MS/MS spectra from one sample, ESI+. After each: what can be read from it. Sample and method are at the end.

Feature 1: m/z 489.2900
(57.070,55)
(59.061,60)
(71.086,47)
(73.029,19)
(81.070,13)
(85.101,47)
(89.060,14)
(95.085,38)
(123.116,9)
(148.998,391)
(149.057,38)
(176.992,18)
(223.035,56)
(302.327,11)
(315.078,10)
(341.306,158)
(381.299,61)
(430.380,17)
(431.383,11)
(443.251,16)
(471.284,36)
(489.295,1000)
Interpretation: Ion C23H47NaO7P+, likely [M+Na]+ of C23H47O7P; structure open. Estimated probability 0.95. RT 426 s.
Fragment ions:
57.070 = C4H9+
71.086 = C5H11+
73.029 = C3H5O2+
85.101 = C6H13+
95.085 = C7H11+
148.998 = C2H7NaO4P+
176.992 = C3H7NaO5P+
223.035 = C5H13NaO6P+
341.306 = C21H41O3+
443.251 = C21H41NaO6P+
471.284 = C23H45NaO6P+
489.295 = C23H47NaO7P+ (precursor)
Ranked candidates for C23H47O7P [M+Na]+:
CCCCCCCCCCCCCCCCCC(=O)OCC(O)COP(=O)(OC)OC (in silico) 0.17
CCCCCCCCCCCCCCCCCC(=O)OCC(O)COP(=O)(O)OCC (in silico) 0.06
other 0.77

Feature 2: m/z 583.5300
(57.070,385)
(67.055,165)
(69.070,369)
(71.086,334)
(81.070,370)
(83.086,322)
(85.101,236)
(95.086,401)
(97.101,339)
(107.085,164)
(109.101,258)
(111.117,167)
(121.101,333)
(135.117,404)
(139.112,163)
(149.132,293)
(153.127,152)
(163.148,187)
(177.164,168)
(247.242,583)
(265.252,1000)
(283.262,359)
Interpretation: Ion C36H71O5+, likely [M+H]+ of C36H70O5; structure open. Estimated probability 0.91. RT 429 s.
Fragment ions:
57.070 = C4H9+
67.055 = C5H7+
69.070 = C5H9+
71.086 = C5H11+
81.070 = C6H9+
83.086 = C6H11+
85.101 = C6H13+
95.086 = C7H11+
97.101 = C7H13+
107.085 = C8H11+
109.101 = C8H13+
111.117 = C8H15+
139.112 = C9H15O+
149.132 = C11H17+
153.127 = C10H17O+
163.148 = C12H19+
177.164 = C13H21+
247.242 = C18H31+
265.252 = C18H33O+
283.262 = C18H35O2+
Ranked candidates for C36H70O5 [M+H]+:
12-(12-hydroxyoctadecanoyloxy)octadecanoic acid, CCCCCCC(O)CCCCCCCCCCC(=O)OC(CCCCCC)CCCCCCCCCCC(=O)O 0.16
12-(7-hydroxyoctadecanoyloxy)octadecanoic acid, CCCCCCCCCCCC(O)CCCCCC(=O)OC(CCCCCC)CCCCCCCCCCC(=O)O 0.05
8-hydroxyoctadecanoyl 8-hydroxyoctadecanoate, CCCCCCCCCCC(O)CCCCCCC(=O)OC(=O)CCCCCCC(O)CCCCCCCCCC 0.03
other 0.76

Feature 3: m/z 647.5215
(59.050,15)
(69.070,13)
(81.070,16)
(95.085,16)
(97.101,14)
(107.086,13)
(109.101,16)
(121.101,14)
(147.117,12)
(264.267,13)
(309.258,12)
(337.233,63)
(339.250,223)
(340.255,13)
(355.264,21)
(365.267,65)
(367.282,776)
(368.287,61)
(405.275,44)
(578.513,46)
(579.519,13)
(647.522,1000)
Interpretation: Unassigned. RT 430 s.

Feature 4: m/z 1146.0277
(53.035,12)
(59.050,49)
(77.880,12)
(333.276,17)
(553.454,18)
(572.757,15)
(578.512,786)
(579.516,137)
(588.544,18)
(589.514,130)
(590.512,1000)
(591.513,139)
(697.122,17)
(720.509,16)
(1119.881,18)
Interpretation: Unknown. RT 431 s.

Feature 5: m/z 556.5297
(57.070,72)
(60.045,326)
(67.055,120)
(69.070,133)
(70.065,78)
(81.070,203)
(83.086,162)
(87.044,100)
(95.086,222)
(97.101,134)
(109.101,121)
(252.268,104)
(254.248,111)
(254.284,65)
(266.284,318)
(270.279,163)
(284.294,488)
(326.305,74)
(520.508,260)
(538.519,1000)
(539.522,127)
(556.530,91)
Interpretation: Ion C34H70NO4+, likely [M+H]+ of C34H69NO4; structure open. Likely class: Sphingolipids. Estimated probability 0.97. RT 432 s.
Fragment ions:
57.070 = C4H9+
60.045 = C2H6NO+
67.055 = C5H7+
69.070 = C5H9+
70.065 = C4H8N+
81.070 = C6H9+
83.086 = C6H11+
87.044 = C4H7O2+
95.086 = C7H11+
97.101 = C7H13+
109.101 = C8H13+
252.268 = C17H34N+
254.248 = C16H32NO+
254.284 = C17H36N+
266.284 = C18H36N+
270.279 = C17H36NO+
284.294 = C18H38NO+
326.305 = C20H40NO2+
520.508 = C34H66NO2+
538.519 = C34H68NO3+
556.530 = C34H70NO4+ (precursor)

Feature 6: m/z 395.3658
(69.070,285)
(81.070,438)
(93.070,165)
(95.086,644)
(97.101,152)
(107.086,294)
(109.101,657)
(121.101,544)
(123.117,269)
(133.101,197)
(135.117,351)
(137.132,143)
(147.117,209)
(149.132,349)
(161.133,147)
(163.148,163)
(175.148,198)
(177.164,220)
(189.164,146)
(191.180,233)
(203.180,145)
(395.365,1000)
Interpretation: Ion formula C29H47+; adduct and structure open. Likely class: Steroids and steroid derivatives. Estimated probability 0.99. RT 434 s.
Fragment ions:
69.070 = C5H9+
81.070 = C6H9+
93.070 = C7H9+
95.086 = C7H11+
97.101 = C7H13+
107.086 = C8H11+
109.101 = C8H13+
123.117 = C9H15+
137.132 = C10H17+
147.117 = C11H15+
149.132 = C11H17+
161.133 = C12H17+
163.148 = C12H19+
175.148 = C13H19+
177.164 = C13H21+
189.164 = C14H21+
191.180 = C14H23+
203.180 = C15H23+
395.365 = C29H47+ (precursor)

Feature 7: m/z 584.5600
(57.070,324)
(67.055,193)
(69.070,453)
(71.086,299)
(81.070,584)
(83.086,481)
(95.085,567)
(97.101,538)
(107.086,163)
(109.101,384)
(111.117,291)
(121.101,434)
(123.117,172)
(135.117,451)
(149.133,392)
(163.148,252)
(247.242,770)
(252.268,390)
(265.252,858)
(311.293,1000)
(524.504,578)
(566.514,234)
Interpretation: Ion formula C36H74NO4+; adduct and structure open. Likely class: Fatty Acyls. Estimated probability 0.99. RT 437 s.
Fragment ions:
57.070 = C4H9+
67.055 = C5H7+
69.070 = C5H9+
71.086 = C5H11+
81.070 = C6H9+
83.086 = C6H11+
95.085 = C7H11+
97.101 = C7H13+
107.086 = C8H11+
109.101 = C8H13+
111.117 = C8H15+
123.117 = C9H15+
149.133 = C11H17+
163.148 = C12H19+
247.242 = C18H31+
252.268 = C17H34N+
265.252 = C18H33O+
311.293 = C20H39O2+
524.504 = C33H66NO3+

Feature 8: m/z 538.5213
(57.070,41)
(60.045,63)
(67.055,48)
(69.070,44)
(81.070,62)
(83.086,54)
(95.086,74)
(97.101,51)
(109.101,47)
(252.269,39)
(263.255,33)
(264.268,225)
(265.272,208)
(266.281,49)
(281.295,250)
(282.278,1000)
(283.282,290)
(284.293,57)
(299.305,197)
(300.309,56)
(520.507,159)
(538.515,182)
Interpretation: Ion C34H68NO3+, likely [M+H]+ of C34H67NO3; structure open. Likely class: Sphingolipids. Estimated probability 0.93. RT 437 s.
Fragment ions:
57.070 = C4H9+
60.045 = C2H6NO+
67.055 = C5H7+
69.070 = C5H9+
81.070 = C6H9+
83.086 = C6H11+
95.086 = C7H11+
97.101 = C7H13+
109.101 = C8H13+
264.268 = C18H34N+
282.278 = C18H36NO+
284.293 = C18H38NO+
520.507 = C34H66NO2+
538.515 = C34H68NO3+ (precursor)

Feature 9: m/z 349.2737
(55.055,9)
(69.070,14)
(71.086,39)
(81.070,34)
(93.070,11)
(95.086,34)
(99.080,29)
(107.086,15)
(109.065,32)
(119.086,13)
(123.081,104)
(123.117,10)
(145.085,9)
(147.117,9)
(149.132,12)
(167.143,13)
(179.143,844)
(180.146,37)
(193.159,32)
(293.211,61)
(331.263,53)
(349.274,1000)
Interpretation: Ion formula C22H37O3+; adduct and structure open. Estimated probability 1.00. RT 443 s.
Fragment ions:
71.086 = C5H11+
95.086 = C7H11+
123.081 = C8H11O+
179.143 = C12H19O+
293.211 = C18H29O3+
331.263 = C22H35O2+
349.274 = C22H37O3+ (precursor)

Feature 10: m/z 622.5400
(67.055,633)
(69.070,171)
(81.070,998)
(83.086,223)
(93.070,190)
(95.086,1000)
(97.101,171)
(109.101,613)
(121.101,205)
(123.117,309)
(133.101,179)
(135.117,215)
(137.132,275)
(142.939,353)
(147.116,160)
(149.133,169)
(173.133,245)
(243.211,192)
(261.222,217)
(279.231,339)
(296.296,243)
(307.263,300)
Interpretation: Ion formula C38H72NO5+; adduct and structure open. Estimated probability 0.92. RT 444 s.
Fragment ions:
67.055 = C5H7+
69.070 = C5H9+
81.070 = C6H9+
83.086 = C6H11+
93.070 = C7H9+
95.086 = C7H11+
97.101 = C7H13+
109.101 = C8H13+
123.117 = C9H15+
137.132 = C10H17+
147.116 = C11H15+
149.133 = C11H17+
173.133 = C13H17+
243.211 = C18H27+
261.222 = C18H29O+
279.231 = C18H31O2+
296.296 = C19H38NO+
307.263 = C20H35O2+

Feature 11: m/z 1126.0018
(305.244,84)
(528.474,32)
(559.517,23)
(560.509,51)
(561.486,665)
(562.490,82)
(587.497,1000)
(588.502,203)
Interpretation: Unassigned. RT 449 s.

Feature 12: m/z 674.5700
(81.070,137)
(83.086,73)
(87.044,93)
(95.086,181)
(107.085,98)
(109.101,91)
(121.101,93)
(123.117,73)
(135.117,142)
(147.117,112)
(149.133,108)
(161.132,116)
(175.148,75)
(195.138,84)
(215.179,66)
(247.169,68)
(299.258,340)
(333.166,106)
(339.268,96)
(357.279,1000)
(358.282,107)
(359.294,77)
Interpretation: Ion C42H76NO5+, likely [M+NH4]+ of C42H72O5; structure open. Likely class: Steroids and steroid derivatives. Estimated probability 0.90. RT 450 s.
Fragment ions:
81.070 = C6H9+
83.086 = C6H11+
87.044 = C4H7O2+
95.086 = C7H11+
107.085 = C8H11+
109.101 = C8H13+
123.117 = C9H15+
147.117 = C11H15+
149.133 = C11H17+
161.132 = C12H17+
175.148 = C13H19+
195.138 = C12H19O2+
215.179 = C16H23+
247.169 = C16H23O2+
299.258 = C18H35O3+
339.268 = C24H35O+
357.279 = C24H37O2+
359.294 = C24H39O2+
Ranked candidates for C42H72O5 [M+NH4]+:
CCCCCCCCC=CCCCCCCCC(=O)OC1CC2CC(O)CCC2(C)C2CCC3(C)C(C(C)CCC(=O)O)CCC3C12 0.12
CCCCCCCCC=CCCCCCCCC(=O)OC1CCC2(C)C(C1)CC(O)C1C2CCC2(C)C(C(C)CCC(=O)O)CCC12 (in silico) 0.06
other 0.82

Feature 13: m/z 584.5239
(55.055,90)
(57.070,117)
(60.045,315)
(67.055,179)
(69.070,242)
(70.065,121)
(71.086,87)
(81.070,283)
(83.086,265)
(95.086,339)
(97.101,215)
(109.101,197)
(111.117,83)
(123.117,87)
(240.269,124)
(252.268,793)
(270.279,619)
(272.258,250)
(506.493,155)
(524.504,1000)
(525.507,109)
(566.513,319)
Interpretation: Ion formula C35H70NO5+; adduct and structure open. Estimated probability 0.99. RT 455 s.
Fragment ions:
55.055 = C4H7+
57.070 = C4H9+
60.045 = C2H6NO+
67.055 = C5H7+
69.070 = C5H9+
70.065 = C4H8N+
71.086 = C5H11+
81.070 = C6H9+
83.086 = C6H11+
95.086 = C7H11+
97.101 = C7H13+
109.101 = C8H13+
111.117 = C8H15+
123.117 = C9H15+
240.269 = C16H34N+
252.268 = C17H34N+
270.279 = C17H36NO+
272.258 = C16H34NO2+
506.493 = C33H64NO2+
524.504 = C33H66NO3+
566.513 = C35H68NO4+

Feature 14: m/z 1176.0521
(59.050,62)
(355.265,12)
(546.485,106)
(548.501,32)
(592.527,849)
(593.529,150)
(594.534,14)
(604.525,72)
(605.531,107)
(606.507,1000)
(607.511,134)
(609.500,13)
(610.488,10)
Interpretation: No confident match or formula. RT 458 s.

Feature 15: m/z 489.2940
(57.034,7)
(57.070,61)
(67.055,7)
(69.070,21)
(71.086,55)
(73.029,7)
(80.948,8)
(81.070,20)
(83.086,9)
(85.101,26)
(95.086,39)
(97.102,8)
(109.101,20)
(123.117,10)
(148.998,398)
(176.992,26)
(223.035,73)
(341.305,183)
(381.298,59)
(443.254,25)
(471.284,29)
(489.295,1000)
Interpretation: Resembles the [M+Na]+ spectrum of LPA 18:0 (m/z 461.2639); the precursor differs by +C2H4. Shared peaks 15, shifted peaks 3. Ion C23H47NaO7P+, neutral C23H47O7P. Most simply C2H4 more (chain two carbons longer, or two methyls), position undetermined. The formula is firmer than the structure. RT 461 s.
Fragment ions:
57.034 = C3H5O+
57.070 = C4H9+
67.055 = C5H7+
69.070 = C5H9+
71.086 = C5H11+
81.070 = C6H9+
83.086 = C6H11+
85.101 = C6H13+
95.086 = C7H11+
97.102 = C7H13+
109.101 = C8H13+
123.117 = C9H15+
148.998 = C2H7NaO4P+
176.992 = C3H7NaO5P+
223.035 = C5H13NaO6P+
341.305 = C21H41O3+
443.254 = C21H41NaO6P+
471.284 = C23H45NaO6P+
489.295 = C23H47NaO7P+ (precursor)

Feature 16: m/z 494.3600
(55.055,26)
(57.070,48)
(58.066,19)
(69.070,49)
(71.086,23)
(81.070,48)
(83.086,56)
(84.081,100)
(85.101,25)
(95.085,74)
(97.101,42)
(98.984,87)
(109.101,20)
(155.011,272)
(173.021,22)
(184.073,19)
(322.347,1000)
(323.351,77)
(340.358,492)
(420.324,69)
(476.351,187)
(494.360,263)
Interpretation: C25H52NO6P, [M+H]+: LPE O-20:1 or an isomer (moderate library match). Compound class: ether lysophosphatidylethanolamine. RT 464 s.
Fragment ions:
155.011 = C3H8O5P+
322.347 = C22H44N+
340.358 = C22H46NO+
420.324 = C22H47NO4P+
476.351 = C25H51NO5P+
494.360 = C25H53NO6P+ (precursor)

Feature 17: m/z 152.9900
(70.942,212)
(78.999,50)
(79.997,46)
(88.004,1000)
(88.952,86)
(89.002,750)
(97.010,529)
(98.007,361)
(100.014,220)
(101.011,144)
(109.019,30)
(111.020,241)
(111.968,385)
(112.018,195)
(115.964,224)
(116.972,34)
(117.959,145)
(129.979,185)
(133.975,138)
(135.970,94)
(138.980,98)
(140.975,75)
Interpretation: Unknown. RT 466 s.

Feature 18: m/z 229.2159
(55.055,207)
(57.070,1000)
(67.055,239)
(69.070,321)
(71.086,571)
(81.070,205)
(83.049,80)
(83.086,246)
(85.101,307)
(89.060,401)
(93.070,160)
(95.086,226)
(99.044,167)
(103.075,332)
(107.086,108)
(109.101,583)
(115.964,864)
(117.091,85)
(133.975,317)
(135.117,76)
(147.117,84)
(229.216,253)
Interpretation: Ion C14H29O2+, likely [M+H]+ of C14H28O2; structure open. Estimated probability 0.97. RT 530 s.
Fragment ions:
55.055 = C4H7+
57.070 = C4H9+
67.055 = C5H7+
69.070 = C5H9+
71.086 = C5H11+
81.070 = C6H9+
83.049 = C5H7O+
83.086 = C6H11+
85.101 = C6H13+
93.070 = C7H9+
95.086 = C7H11+
103.075 = C5H11O2+
107.086 = C8H11+
109.101 = C8H13+
117.091 = C6H13O2+
229.216 = C14H29O2+ (precursor)

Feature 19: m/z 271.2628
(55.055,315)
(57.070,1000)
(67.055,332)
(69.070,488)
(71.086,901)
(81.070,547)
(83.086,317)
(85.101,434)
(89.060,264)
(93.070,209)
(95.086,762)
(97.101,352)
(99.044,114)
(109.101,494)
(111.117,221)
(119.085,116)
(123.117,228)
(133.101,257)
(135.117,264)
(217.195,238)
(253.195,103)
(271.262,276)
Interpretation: Ion C17H35O2+, likely [M+H]+ of C17H34O2; structure open. Likely class: Fatty Acyls. Estimated probability 0.93. RT 533 s.
Fragment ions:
55.055 = C4H7+
57.070 = C4H9+
67.055 = C5H7+
69.070 = C5H9+
71.086 = C5H11+
81.070 = C6H9+
83.086 = C6H11+
85.101 = C6H13+
93.070 = C7H9+
95.086 = C7H11+
97.101 = C7H13+
109.101 = C8H13+
111.117 = C8H15+
123.117 = C9H15+
271.262 = C17H35O2+ (precursor)
Ranked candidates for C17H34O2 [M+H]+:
Methyl hexadecanoate, CCCCCCCCCCCCCCCC(=O)OC 0.29
other 0.71

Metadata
Sample origin: Homo sapiens
MS platform: Q Exactive
Clinical group: healthy
Method: C18 positive ESI, Q Exactive
Extract: ethanol-water (9:1)
Material: feces
Title: Amerindians UrbanizationGradient
Accession: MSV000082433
